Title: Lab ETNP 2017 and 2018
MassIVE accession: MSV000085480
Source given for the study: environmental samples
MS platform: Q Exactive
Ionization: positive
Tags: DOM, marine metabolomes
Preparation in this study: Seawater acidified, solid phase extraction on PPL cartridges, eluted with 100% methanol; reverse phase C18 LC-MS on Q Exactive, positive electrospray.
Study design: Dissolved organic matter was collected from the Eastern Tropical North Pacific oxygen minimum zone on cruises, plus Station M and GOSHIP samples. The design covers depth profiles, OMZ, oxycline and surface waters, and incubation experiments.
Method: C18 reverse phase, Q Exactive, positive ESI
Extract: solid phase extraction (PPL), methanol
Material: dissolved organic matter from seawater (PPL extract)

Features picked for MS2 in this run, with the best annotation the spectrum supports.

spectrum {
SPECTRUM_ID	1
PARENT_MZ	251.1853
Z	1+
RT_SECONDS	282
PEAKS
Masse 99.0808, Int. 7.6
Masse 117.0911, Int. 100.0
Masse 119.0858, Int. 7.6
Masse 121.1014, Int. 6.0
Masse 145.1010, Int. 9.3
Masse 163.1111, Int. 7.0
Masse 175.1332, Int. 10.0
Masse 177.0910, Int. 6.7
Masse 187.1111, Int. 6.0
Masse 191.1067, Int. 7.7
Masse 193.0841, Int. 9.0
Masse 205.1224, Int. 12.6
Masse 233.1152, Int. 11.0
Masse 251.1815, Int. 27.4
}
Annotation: Ion C12H27O5+, likely [M+H]+ of C12H26O5; structure open. Likely class: Organooxygen compounds.
Peak assignments: 175.1332: C9H19O3+ (loss of C3H8O2); 163.1111: C11H15O+ (loss of CH12O4); 121.1014: C9H13+; 119.0858: C9H11+; 117.0911: C6H13O2+; 99.0808: C6H11O+

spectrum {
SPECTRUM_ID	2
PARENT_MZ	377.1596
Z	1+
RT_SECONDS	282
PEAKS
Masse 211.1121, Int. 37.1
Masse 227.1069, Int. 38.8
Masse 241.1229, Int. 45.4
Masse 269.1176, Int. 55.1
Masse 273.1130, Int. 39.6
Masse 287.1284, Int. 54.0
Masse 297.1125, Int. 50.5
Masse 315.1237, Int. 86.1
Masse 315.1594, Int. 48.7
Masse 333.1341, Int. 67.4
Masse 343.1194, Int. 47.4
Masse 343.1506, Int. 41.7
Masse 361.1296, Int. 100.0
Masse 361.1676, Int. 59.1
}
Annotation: Ion formula C20H25O7+; adduct and structure open.
Peak assignments: 361.1296: C19H21O7+ (loss of CH4); 333.1341: C18H21O6+ (loss of C2H4O); 315.1594: C19H23O4+ (loss of CH2O3); 315.1237: C18H19O5+ (loss of C2H6O2); 297.1125: C18H17O4+ (loss of C2H8O3); 287.1284: C17H19O4+ (loss of C3H6O3); 273.1130: C16H17O4+; 269.1176: C17H17O3+; 241.1229: C16H17O2+; 227.1069: C15H15O2+; 211.1121: C15H15O+

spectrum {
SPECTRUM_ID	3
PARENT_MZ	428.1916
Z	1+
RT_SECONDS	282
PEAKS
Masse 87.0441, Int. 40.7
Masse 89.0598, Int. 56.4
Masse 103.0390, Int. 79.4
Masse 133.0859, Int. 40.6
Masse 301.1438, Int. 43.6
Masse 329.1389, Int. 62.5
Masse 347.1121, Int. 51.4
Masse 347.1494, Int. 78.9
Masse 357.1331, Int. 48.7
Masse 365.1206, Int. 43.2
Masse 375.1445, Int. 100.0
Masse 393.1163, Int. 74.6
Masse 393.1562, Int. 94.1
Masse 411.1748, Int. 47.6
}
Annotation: Ion C20H30NO9+, likely [M+NH4]+ of C20H26O9; structure open.
Peak assignments: 375.1445: C20H23O7+ (loss of 2 H2O + NH3); 357.1331: C20H21O6+ (loss of H9NO3); 347.1494: C19H23O6+ (loss of CH7NO3); 347.1121: C18H19O7+ (loss of C2H11NO2); 329.1389: C19H21O5+ (loss of CH9NO4); 301.1438: C18H21O4+; 133.0859: C6H13O3+; 103.0390: C4H7O3+; 89.0598: C4H9O2+; 87.0441: C4H7O2+

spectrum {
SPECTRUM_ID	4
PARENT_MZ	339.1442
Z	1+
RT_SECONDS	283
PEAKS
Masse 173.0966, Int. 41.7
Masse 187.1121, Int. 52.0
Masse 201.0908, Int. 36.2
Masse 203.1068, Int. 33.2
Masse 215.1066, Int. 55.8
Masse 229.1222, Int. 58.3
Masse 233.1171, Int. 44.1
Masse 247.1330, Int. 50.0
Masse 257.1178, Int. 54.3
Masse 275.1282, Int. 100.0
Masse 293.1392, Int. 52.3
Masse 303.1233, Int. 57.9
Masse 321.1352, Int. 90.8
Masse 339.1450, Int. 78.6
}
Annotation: Ion C17H23O7+, likely [M+H]+ of C17H22O7; structure open.
Peak assignments: 339.1450: precursor; 303.1233: C17H19O5+ (loss of 2 H2O); 293.1392: C16H21O5+ (loss of CH2O2); 275.1282: C16H19O4+ (loss of CH2O2 + H2O); 257.1178: C16H17O3+ (loss of CH6O4); 247.1330: C15H19O3+ (loss of C2H4O4); 233.1171: C14H17O3+; 229.1222: C15H17O2+; 215.1066: C14H15O2+; 203.1068: C13H15O2+; 201.0908: C13H13O2+; 187.1121: C13H15O+; 173.0966: C12H13O+

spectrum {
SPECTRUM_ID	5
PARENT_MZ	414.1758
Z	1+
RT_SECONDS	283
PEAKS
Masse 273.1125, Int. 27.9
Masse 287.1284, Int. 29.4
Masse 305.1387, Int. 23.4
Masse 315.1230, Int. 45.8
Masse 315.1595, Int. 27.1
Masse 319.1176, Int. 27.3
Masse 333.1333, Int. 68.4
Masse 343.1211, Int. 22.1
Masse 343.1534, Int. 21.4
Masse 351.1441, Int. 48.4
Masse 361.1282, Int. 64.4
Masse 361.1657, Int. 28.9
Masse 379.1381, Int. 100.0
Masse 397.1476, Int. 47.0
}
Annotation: Ion C19H28NO9+, likely [M+NH4]+ of C19H24O9; structure open.
Peak assignments: 379.1381: C19H23O8+ (loss of H2O + NH3); 361.1282: C19H21O7+ (loss of 2 H2O + NH3); 351.1441: C18H23O7+ (loss of CH5NO2); 333.1333: C18H21O6+ (loss of CH7NO3); 319.1176: C17H19O6+ (loss of C2H9NO3); 315.1230: C18H19O5+ (loss of CH9NO4); 305.1387: C17H21O5+; 287.1284: C17H19O4+; 273.1125: C16H17O4+
